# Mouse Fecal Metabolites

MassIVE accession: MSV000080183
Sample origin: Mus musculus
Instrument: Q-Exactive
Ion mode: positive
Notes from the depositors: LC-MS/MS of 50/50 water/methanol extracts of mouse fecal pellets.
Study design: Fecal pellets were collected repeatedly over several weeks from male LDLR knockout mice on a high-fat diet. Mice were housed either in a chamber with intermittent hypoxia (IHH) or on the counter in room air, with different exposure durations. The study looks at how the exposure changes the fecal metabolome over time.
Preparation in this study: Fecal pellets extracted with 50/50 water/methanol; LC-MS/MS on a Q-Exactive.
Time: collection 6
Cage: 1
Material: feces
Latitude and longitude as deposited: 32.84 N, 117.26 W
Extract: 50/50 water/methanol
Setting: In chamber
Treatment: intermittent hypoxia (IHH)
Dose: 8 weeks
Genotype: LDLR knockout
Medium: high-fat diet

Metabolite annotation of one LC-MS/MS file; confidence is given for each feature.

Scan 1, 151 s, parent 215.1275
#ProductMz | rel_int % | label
55.055 | 7.2 | C4H7+
56.965 | 26.3 | 
67.055 | 10.6 | C5H7+
69.071 | 6.2 | C5H9+
70.066 | 3.8 | 
71.013 | 3.9 | 
74.097 | 8.2 | 
81.071 | 8.2 | C6H9+
83.050 | 7.4 | C5H7O+
83.086 | 6.1 | C6H11+
91.055 | 18.2 | C7H7+
93.071 | 6.9 | C7H9+
97.102 | 3.3 | 
97.992 | 4.1 | 
105.071 | 10.7 | 
107.085 | 12.8 | C8H11+
109.101 | 21.4 | C8H13+
110.106 | 3.6 | 
111.045 | 9.3 | 
119.087 | 6.0 | 
123.118 | 2.9 | 
129.056 | 3.2 | 
133.101 | 100.0 | C10H13+ (loss of CH6O4)
134.106 | 14.9 | 
143.087 | 3.5 | 
151.112 | 53.6 | C10H15O+ (loss of CH2O2 + H2O)
152.117 | 7.4 | 
155.070 | 22.7 | C8H11O3+ (loss of C3H8O)
161.096 | 18.6 | C11H13O+ (loss of 3 H2O)
169.125 | 2.8 | 
172.112 | 3.6 | 
173.081 | 16.5 | C8H13O4+ (loss of C3H6)
179.109 | 13.7 | 
197.120 | 7.7 | 
202.126 | 10.1 | 
215.128 | 87.9 | precursor
Annotation?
Composition C11H19O4+; not identified further.

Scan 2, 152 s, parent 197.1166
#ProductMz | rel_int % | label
55.019 | 8.6 | C3H3O+
55.055 | 11.1 | C4H7+
56.966 | 9.0 | 
67.055 | 32.4 | C5H7+
70.066 | 4.7 | 
71.013 | 16.9 | C3H3O2+
72.081 | 7.1 | 
74.097 | 35.1 | 
79.055 | 9.5 | C6H7+
81.070 | 23.5 | C6H9+
83.050 | 9.3 | C5H7O+
83.086 | 9.2 | C6H11+
91.054 | 54.5 | C7H7+
93.070 | 15.9 | C7H9+
95.050 | 9.3 | C6H7O+
95.086 | 11.2 | C7H11+
97.066 | 7.8 | C6H9O+
97.102 | 4.6 | C7H13+
100.077 | 11.7 | 
105.070 | 30.6 | C8H9+ (loss of C3H8O3)
107.086 | 27.2 | C8H11+ (loss of C3H6O3)
109.101 | 44.4 | C8H13+ (loss of C3H4O3)
110.072 | 11.6 | 
110.105 | 4.7 | 
119.087 | 10.6 | 
123.118 | 8.9 | 
125.004 | 21.1 | 
125.097 | 4.9 | C8H13O+ (loss of C3H4O2)
133.101 | 100.0 | C10H13+ (loss of CH2O2 + H2O)
134.106 | 13.8 | 
135.083 | 10.2 | 
143.088 | 11.5 | 
151.112 | 36.4 | C10H15O+ (loss of CH2O2)
153.092 | 4.7 | 
161.098 | 20.5 | 
179.109 | 12.1 | 
Identity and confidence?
Composition C11H17O3+; not identified further.

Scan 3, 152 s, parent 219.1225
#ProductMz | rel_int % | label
67.055 | 25.1 | C5H7+
71.050 | 2.3 | 
81.071 | 5.4 | C6H9+
83.086 | 4.4 | C6H11+
90.977 | 2.4 | 
91.055 | 4.9 | C7H7+
93.071 | 2.2 | 
95.086 | 6.4 | C7H11+
105.071 | 2.0 | 
109.030 | 4.8 | 
109.101 | 76.6 | C8H13+
110.106 | 7.4 | 
111.081 | 3.3 | 
113.061 | 2.5 | 
119.086 | 11.3 | C9H11+
137.098 | 8.0 | 
147.119 | 6.3 | 
155.109 | 35.7 | 
156.112 | 4.6 | 
159.118 | 2.4 | 
172.955 | 2.2 | 
173.117 | 100.0 | C9H17O3+ (loss of CH2O2)
174.123 | 16.1 | 
183.104 | 2.4 | 
What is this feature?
C10H19O5+; most likely C10H18O5 as [M+H]+. No structure assigned.
Candidates for C10H18O5 [M+H]+, with the chance of each: 2-Hydroxydecanedioic acid, O=C(O)CCCCCCCC(O)C(=O)O, p=44%; something else, p=56%

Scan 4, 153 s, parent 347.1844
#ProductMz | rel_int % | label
81.070 | 8.5 | C6H9+
93.070 | 7.5 | C7H9+
95.085 | 10.2 | C7H11+
105.070 | 7.7 | C8H9+
107.086 | 10.1 | C8H11+
119.086 | 8.7 | C9H11+
121.065 | 8.5 | C8H9O+
121.103 | 6.4 | 
126.022 | 6.4 | 
131.086 | 10.4 | C10H11+
133.101 | 9.8 | C10H13+
135.081 | 6.6 | C9H11O+
145.065 | 16.0 | C10H9O+
145.101 | 8.6 | C11H13+
147.082 | 8.3 | 
147.119 | 8.0 | 
149.060 | 8.3 | C9H9O2+
159.081 | 7.1 | C11H11O+
159.117 | 8.8 | C12H15+
161.096 | 6.6 | C11H13O+
163.075 | 30.9 | C10H11O2+
171.119 | 7.7 | 
177.091 | 8.4 | C11H13O2+
197.133 | 6.6 | C15H17+
209.133 | 17.2 | C16H17+
225.128 | 8.4 | C16H17O+
249.164 | 6.8 | C19H21+ (loss of CH6O5)
265.158 | 8.9 | C19H21O+ (loss of CH6O4)
267.174 | 17.2 | C19H23O+ (loss of CH4O4)
283.169 | 12.6 | C19H23O2+ (loss of CH2O2 + H2O)
285.184 | 9.9 | C19H25O2+ (loss of CH2O3)
295.173 | 7.0 | 
313.184 | 20.3 | 
329.180 | 23.8 | 
331.195 | 14.9 | 
347.185 | 100.0 | precursor
What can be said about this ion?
Composition C20H27O5+; not identified further.

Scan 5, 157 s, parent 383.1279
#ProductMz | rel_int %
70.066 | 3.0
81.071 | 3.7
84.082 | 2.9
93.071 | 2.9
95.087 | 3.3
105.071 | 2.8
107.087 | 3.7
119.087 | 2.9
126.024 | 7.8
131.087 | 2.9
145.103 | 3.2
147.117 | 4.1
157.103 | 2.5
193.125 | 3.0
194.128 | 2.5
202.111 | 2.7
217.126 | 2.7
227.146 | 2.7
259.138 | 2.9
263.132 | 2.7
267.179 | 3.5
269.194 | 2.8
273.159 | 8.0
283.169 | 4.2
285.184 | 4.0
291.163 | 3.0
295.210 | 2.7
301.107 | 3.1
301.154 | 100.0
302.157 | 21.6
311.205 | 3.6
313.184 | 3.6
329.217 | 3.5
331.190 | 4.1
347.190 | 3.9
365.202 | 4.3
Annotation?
No annotation.

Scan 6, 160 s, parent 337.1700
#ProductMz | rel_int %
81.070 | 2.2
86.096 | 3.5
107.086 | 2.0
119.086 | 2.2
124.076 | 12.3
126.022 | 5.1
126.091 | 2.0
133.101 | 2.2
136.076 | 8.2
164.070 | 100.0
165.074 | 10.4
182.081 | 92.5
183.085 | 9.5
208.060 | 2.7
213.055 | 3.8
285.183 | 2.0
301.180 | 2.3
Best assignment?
No confident match or formula.

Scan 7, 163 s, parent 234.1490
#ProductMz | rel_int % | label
56.965 | 7.8 | 
57.071 | 3.8 | 
84.082 | 2.5 | 
88.022 | 4.2 | 
91.055 | 2.3 | 
93.071 | 2.4 | 
105.071 | 2.3 | 
107.087 | 3.8 | 
109.102 | 6.2 | 
119.087 | 2.3 | 
129.071 | 2.1 | 
133.101 | 15.7 | C10H13+
148.077 | 2.1 | 
151.112 | 8.7 | C10H15O+ (loss of C4H5NO)
173.085 | 4.3 | 
175.075 | 27.4 | C11H11O2+ (loss of C3H9N)
175.113 | 2.0 | 
179.107 | 9.5 | C11H15O2+ (loss of C3H5N)
188.110 | 8.5 | 
199.099 | 2.0 | 
201.115 | 78.6 | C13H15NO+•
202.118 | 12.0 | 
215.131 | 4.5 | 
216.138 | 100.0 | C14H18NO+ (loss of H2O)
217.142 | 24.7 | 
234.149 | 16.1 | precursor
What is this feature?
Composition C14H20NO2+; not identified further.

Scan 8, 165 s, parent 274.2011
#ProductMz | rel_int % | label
57.070 | 11.1 | C4H9+
71.086 | 13.7 | C5H11+
74.060 | 1.9 | 
84.044 | 7.3 | C4H6NO+
95.085 | 1.9 | 
102.055 | 35.6 | C4H8NO2+
107.049 | 4.4 | C7H7O+
109.101 | 2.0 | 
116.071 | 55.2 | C5H10NO2+
117.074 | 3.0 | 
133.065 | 1.6 | 
145.101 | 1.6 | 
147.080 | 4.1 | C10H11O+
151.039 | 2.3 | 
162.076 | 12.4 | C6H12NO4+
171.117 | 1.7 | 
211.060 | 2.0 | 
214.180 | 79.0 | C12H24NO2+ (loss of C2H4O2)
215.183 | 12.8 | 
227.143 | 1.9 | 
229.159 | 4.9 | 
274.201 | 100.0 | precursor
Best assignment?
C14H28NO4+; most likely C14H27NO4 as [M+H]+. No structure assigned. Class: Carboxylic acids and derivatives.

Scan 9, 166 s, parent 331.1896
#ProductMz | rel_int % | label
81.070 | 18.4 | C6H9+
93.070 | 11.1 | C7H9+
95.087 | 17.0 | C7H11+
105.070 | 12.3 | C8H9+
107.086 | 16.4 | C8H11+
109.101 | 12.5 | C8H13+
119.086 | 14.8 | C9H11+
121.101 | 11.9 | C9H13+
123.118 | 16.1 | 
131.086 | 12.8 | C10H11+
133.101 | 17.6 | C10H13+
145.101 | 18.4 | C11H13+
147.081 | 11.2 | C10H11O+
157.103 | 13.1 | 
159.117 | 13.8 | C12H15+
161.096 | 12.4 | C11H13O+
169.101 | 11.1 | C13H13+
171.117 | 11.7 | C13H15+
183.117 | 15.6 | C14H15+
187.112 | 13.4 | C13H15O+
195.118 | 13.1 | C15H15+
209.136 | 11.9 | 
211.112 | 10.6 | C15H15O+
239.179 | 10.8 | C18H23+ (loss of C2H4O4)
249.164 | 16.4 | C19H21+ (loss of CH6O4)
251.179 | 12.1 | C19H23+ (loss of CH4O4)
267.174 | 39.0 | C19H23O+ (loss of CH2O2 + H2O)
268.178 | 11.7 | 
269.194 | 20.8 | 
285.184 | 22.0 | C19H25O2+ (loss of CH2O2)
287.200 | 10.4 | C19H27O2+ (loss of CO2)
295.173 | 11.9 | 
313.184 | 28.0 | 
313.220 | 20.8 | 
315.201 | 24.8 | 
331.192 | 100.0 | precursor
Which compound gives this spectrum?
Composition C20H27O4+; not identified further.

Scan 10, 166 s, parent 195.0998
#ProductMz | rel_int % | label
55.019 | 8.7 | C3H3O+
55.055 | 8.3 | C4H7+
56.966 | 8.4 | 
58.066 | 35.4 | 
67.055 | 20.6 | C5H7+
70.066 | 7.5 | 
72.081 | 10.4 | 
79.055 | 18.2 | C6H7+
81.070 | 33.6 | C6H9+
83.050 | 7.7 | C5H7O+
89.060 | 8.1 | 
91.055 | 44.4 | C7H7+
93.071 | 25.3 | C7H9+
95.086 | 10.9 | C7H11+
105.071 | 28.4 | 
107.087 | 31.8 | 
108.082 | 11.0 | 
109.102 | 57.8 | C8H13+ (loss of C3H2O3)
113.965 | 19.1 | 
121.102 | 10.3 | C9H13+ (loss of C2H2O3)
123.118 | 7.5 | C9H15+ (loss of C2O3)
124.077 | 7.3 | 
126.973 | 7.6 | 
131.087 | 6.9 | 
133.101 | 89.6 | C10H13+ (loss of CH2O3)
135.044 | 100.0 | C8H7O2+ (loss of C3H8O)
135.082 | 8.6 | 
136.049 | 29.3 | 
137.062 | 18.9 | 
149.098 | 9.9 | 
149.963 | 7.2 | 
151.113 | 22.2 | 
155.109 | 8.3 | 
161.098 | 21.8 | 
164.096 | 6.8 | 
195.103 | 43.4 | precursor
Identity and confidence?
Composition C11H15O3+; not identified further.

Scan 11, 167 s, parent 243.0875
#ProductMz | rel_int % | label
172.087 | 16.9 | C10H10N3+ (loss of C2HNO2)
173.090 | 2.2 | 
174.103 | 1.2 | 
190.098 | 0.9 | 
198.066 | 1.8 | C11H8N3O+ (loss of CH3NO)
200.082 | 3.3 | C11H10N3O+ (loss of HNCO)
201.086 | 0.5 | 
216.077 | 14.8 | C11H10N3O2+ (loss of HCN)
217.080 | 2.0 | 
218.093 | 1.2 | 
243.087 | 100.0 | precursor
Best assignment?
Putatively lumichrome (C12H10N4O2, [M+H]+): c12cc(C)c(C)cc1nc1nc(O)nc(O)c1n2. Compound class: Organoheterocyclic compounds / Pteridines and derivatives.

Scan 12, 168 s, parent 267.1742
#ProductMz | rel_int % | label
59.050 | 11.9 | C3H7O+
69.071 | 3.0 | C5H9+
81.070 | 5.6 | C6H9+
95.085 | 9.1 | C7H11+
105.071 | 3.1 | 
119.087 | 3.8 | 
131.087 | 3.1 | 
133.101 | 10.6 | C10H13+
137.060 | 6.7 | 
143.086 | 23.0 | C11H11+
145.102 | 5.5 | C11H13+
161.096 | 7.6 | C11H13O+
167.085 | 6.4 | C13H11+
169.104 | 3.3 | 
173.096 | 24.7 | C12H13O+ (loss of C7H10)
174.102 | 2.7 | 
181.101 | 5.0 | C14H13+ (loss of C5H10O)
183.119 | 3.1 | 
185.099 | 2.9 | 
187.115 | 13.6 | 
195.118 | 3.8 | C15H15+ (loss of C4H8O)
197.097 | 8.0 | C14H13O+ (loss of C5H10)
199.112 | 6.7 | C14H15O+ (loss of C5H8)
207.120 | 3.1 | 
209.133 | 25.6 | C16H17+ (loss of C3H6O)
210.141 | 8.8 | C16H18+•
211.112 | 18.0 | C15H15O+ (loss of C4H8)
212.119 | 4.2 | C15H16O+•
223.151 | 2.7 | 
225.127 | 5.8 | C16H17O+ (loss of C3H6)
238.171 | 5.8 | C18H22+•
239.182 | 2.8 | 
245.069 | 5.1 | 
249.165 | 6.0 | C19H21+ (loss of H2O)
263.084 | 3.2 | 
267.174 | 100.0 | precursor
Best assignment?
Composition C19H23O+; not identified further.

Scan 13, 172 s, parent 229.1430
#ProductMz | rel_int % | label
55.019 | 3.0 | 
56.966 | 2.8 | 
67.054 | 7.4 | C5H7+
69.070 | 7.9 | C5H9+
72.081 | 3.5 | 
79.055 | 4.3 | C6H7+
81.070 | 24.8 | C6H9+
83.050 | 3.4 | 
83.086 | 3.8 | 
91.054 | 11.0 | C7H7+
93.070 | 6.6 | C7H9+
95.050 | 3.2 | 
95.085 | 5.8 | C7H11+
97.065 | 7.1 | C6H9O+
99.081 | 3.3 | 
105.070 | 18.2 | C8H9+
107.086 | 9.6 | C8H11+
109.066 | 3.9 | 
109.102 | 2.8 | 
113.061 | 2.9 | 
119.086 | 17.4 | C9H11+
121.101 | 13.7 | C9H13+
123.117 | 22.2 | C9H15+
131.087 | 3.3 | 
133.101 | 6.1 | C10H13+ (loss of C2H8O4)
147.082 | 3.7 | 
147.117 | 100.0 | C11H15+ (loss of CH6O4)
148.120 | 13.0 | 
157.101 | 20.5 | C12H13+ (loss of H8O4)
165.127 | 43.7 | C11H17O+ (loss of CH2O2 + H2O)
166.131 | 6.3 | 
175.112 | 24.4 | C12H15O+ (loss of 3 H2O)
176.117 | 3.6 | 
193.123 | 10.6 | C12H17O2+ (loss of 2 H2O)
211.135 | 4.0 | 
229.143 | 85.9 | precursor
Which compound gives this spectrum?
Composition C12H21O4+; not identified further.

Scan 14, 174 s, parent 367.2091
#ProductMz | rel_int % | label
81.070 | 12.9 | C6H9+
95.087 | 15.6 | C7H11+
105.070 | 7.7 | C8H9+
107.087 | 9.3 | 
121.103 | 7.5 | 
126.022 | 7.6 | 
131.086 | 8.6 | C10H11+
133.101 | 10.1 | C10H13+
135.081 | 10.9 | C9H11O+
145.102 | 10.7 | C11H13+
147.117 | 8.2 | C11H15+
157.103 | 8.4 | 
161.096 | 7.6 | C11H13O+
197.133 | 8.1 | C15H17+
209.133 | 16.4 | 
225.164 | 21.2 | C17H21+
227.143 | 8.9 | 
243.139 | 7.6 | 
243.174 | 40.2 | C17H23O+
244.178 | 9.2 | 
267.174 | 26.4 | C19H23O+
268.178 | 8.9 | 
275.168 | 10.1 | 
285.185 | 22.2 | C19H25O2+ (loss of CH6O4)
289.179 | 100.0 | C18H25O3+ (loss of C2H6O3)
290.183 | 23.7 | 
291.159 | 13.4 | C17H23O4+ (loss of C3H8O2)
295.174 | 11.9 | 
303.194 | 14.8 | C19H27O3+ (loss of CH2O2 + H2O)
313.180 | 30.7 | C20H25O3+ (loss of 3 H2O)
314.183 | 13.1 | 
331.190 | 28.7 | C20H27O4+ (loss of 2 H2O)
332.193 | 9.3 | 
349.201 | 31.1 | C20H29O5+ (loss of H2O)
350.203 | 7.5 | 
367.210 | 33.8 | precursor
Identity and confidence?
C20H31O6+; most likely C20H30O6 as [M+H]+. No structure assigned.

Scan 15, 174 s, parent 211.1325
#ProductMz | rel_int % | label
55.018 | 8.6 | C3H3O+
55.055 | 6.5 | C4H7+
67.055 | 20.1 | C5H7+
69.070 | 13.0 | C5H9+
79.054 | 10.9 | C6H7+
81.070 | 60.2 | C6H9+
83.049 | 5.6 | C5H7O+
83.086 | 9.2 | C6H11+
91.054 | 28.7 | C7H7+
93.070 | 11.9 | C7H9+
95.049 | 6.7 | C6H7O+
95.085 | 9.9 | C7H11+
97.065 | 16.6 | C6H9O+
105.070 | 37.0 | C8H9+
106.073 | 4.9 | 
107.050 | 4.4 | 
107.086 | 12.8 | C8H11+
109.065 | 11.3 | C7H9O+
119.086 | 38.2 | C9H11+ (loss of C3H8O3)
120.090 | 4.7 | 
121.101 | 24.1 | C9H13+ (loss of C3H6O3)
123.117 | 31.8 | C9H15+ (loss of C3H4O3)
124.122 | 4.6 | 
129.070 | 6.0 | C10H9+ (loss of C2H10O3)
131.086 | 6.1 | C10H11+ (loss of C2H8O3)
133.103 | 12.8 | 
135.044 | 6.5 | 
147.117 | 100.0 | C11H15+ (loss of CH2O2 + H2O)
148.122 | 13.7 | 
149.096 | 5.5 | C10H13O+ (loss of C2H6O2)
157.101 | 29.2 | C12H13+ (loss of 3 H2O)
158.105 | 5.6 | 
165.127 | 23.9 | C11H17O+ (loss of CH2O2)
166.132 | 4.2 | 
175.112 | 25.8 | C12H15O+ (loss of 2 H2O)
193.123 | 8.2 | C12H17O2+ (loss of H2O)
Annotation?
Composition C12H19O3+; not identified further. Possibly formed in the source.

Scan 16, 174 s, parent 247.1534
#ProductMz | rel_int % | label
56.966 | 2.2 | 
67.055 | 5.2 | C5H7+
69.070 | 3.4 | 
79.055 | 3.1 | 
81.070 | 16.8 | C6H9+
83.086 | 2.5 | 
91.054 | 7.5 | C7H7+
93.070 | 3.0 | 
95.087 | 2.4 | 
97.065 | 4.0 | C6H9O+
105.070 | 11.0 | C8H9+
107.086 | 5.9 | C8H11+
109.065 | 3.8 | 
119.085 | 9.7 | C9H11+
121.101 | 8.4 | C9H13+
123.117 | 12.9 | C9H15+
124.087 | 9.4 | 
131.087 | 2.5 | 
133.101 | 4.7 | C10H13+
147.117 | 75.1 | C11H15+
148.122 | 11.4 | 
149.098 | 2.6 | 
157.101 | 14.6 | C12H13+ (loss of H10O5)
165.127 | 36.3 | C11H17O+ (loss of CH6O4)
166.131 | 4.2 | 
175.114 | 18.6 | 
176.115 | 4.1 | 
183.140 | 2.7 | 
193.122 | 16.4 | C12H17O2+ (loss of 3 H2O)
194.129 | 2.3 | 
211.136 | 8.7 | 
229.112 | 3.7 | 
229.123 | 5.8 | 
229.143 | 100.0 | C12H21O4+ (loss of H2O)
230.048 | 2.0 | 
230.147 | 17.4 | 
Identity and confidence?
C12H23O5+; most likely C12H22O5 as [M+H]+. No structure assigned.
Candidates for C12H22O5 [M+H]+, with the chance of each: 3-hydroxydodecanedioic acid, O=C(O)CCCCCCCCC(O)CC(=O)O, p=30%; 6-hydroxydodecanedioic acid, O=C(O)CCCCCC(O)CCCCC(=O)O, p=8%; 5-hydroxydodecanedioic acid, O=C(O)CCCCCCC(O)CCCC(=O)O, p=5%; something else, p=57%

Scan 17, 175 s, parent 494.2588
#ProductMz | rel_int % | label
95.087 | 4.0 | C7H11+
119.086 | 7.0 | C9H11+
121.101 | 2.7 | C9H13+
123.080 | 2.7 | C8H11O+
126.022 | 46.5 | C2H8NO3S+
145.101 | 3.9 | C11H13+
155.085 | 4.6 | C12H11+
157.103 | 4.5 | 
159.119 | 2.8 | 
169.103 | 3.6 | 
171.117 | 3.0 | C13H15+
173.096 | 5.3 | C12H13O+
183.117 | 5.0 | C14H15+
185.133 | 3.8 | C14H17+
197.133 | 6.8 | C15H17+
199.151 | 6.3 | C12H23S+
208.064 | 8.1 | C7H14NO4S+
209.105 | 3.6 | 
209.133 | 100.0 | C16H17+
210.136 | 20.1 | 
211.149 | 2.8 | C16H19+
215.143 | 3.5 | C15H19O+
223.152 | 3.6 | C14H23S+
227.143 | 9.5 | C16H19O+
275.178 | 3.3 | 
315.210 | 8.1 | C24H27+
333.220 | 25.7 | C24H29O+
334.224 | 9.4 | 
335.235 | 5.3 | C24H31O+
351.231 | 19.1 | C24H31O2+
352.241 | 5.1 | 
353.247 | 4.1 | C24H33O2+
458.235 | 4.0 | C26H36NO4S+ (loss of 2 H2O)
476.247 | 14.3 | C26H38NO5S+ (loss of H2O)
477.248 | 5.0 | 
478.261 | 5.8 | 
Best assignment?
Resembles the [M+H]+ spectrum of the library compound (CC(CCC(=O)NCCS(=O)(=O)O)C1CCC2C3C=CC4CC(=O)CCC4(C)C3CC(O)C12C, m/z 496.2727); the precursor differs by -H2. Formula C26H39NO6S, [M+H]+. The formula is firmer than the structure.

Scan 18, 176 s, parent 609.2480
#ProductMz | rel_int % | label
119.086 | 6.4 | C9H11+
126.022 | 22.8 | C2H8NO3S+
157.102 | 2.0 | 
173.098 | 2.1 | 
183.117 | 2.0 | 
197.133 | 2.3 | 
199.148 | 4.6 | C15H19+
208.067 | 2.8 | 
209.133 | 100.0 | 
210.136 | 19.1 | 
223.148 | 3.0 | 
227.143 | 9.1 | C16H19O+
241.163 | 2.8 | 
275.184 | 2.2 | 
293.190 | 2.2 | 
315.210 | 8.8 | 
316.219 | 2.1 | 
333.221 | 26.0 | 
334.224 | 6.7 | 
335.236 | 2.1 | 
343.165 | 13.0 | 
344.172 | 28.7 | 
345.176 | 6.3 | 
351.232 | 23.1 | 
352.235 | 6.4 | 
369.242 | 2.9 | 
458.237 | 5.5 | 
476.247 | 35.1 | C22H38NO10+
477.250 | 11.8 | 
478.253 | 4.1 | 
494.257 | 20.5 | 
495.260 | 6.8 | 
496.270 | 2.8 | 
512.268 | 21.3 | C26H42NO7S+ (loss of H3NO3S)
513.272 | 8.0 | 
514.274 | 2.3 | 
What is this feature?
C26H45N2O10S2+; most likely C26H41NO10S2 as [M+NH4]+. No structure assigned. Class: Steroids and steroid derivatives.
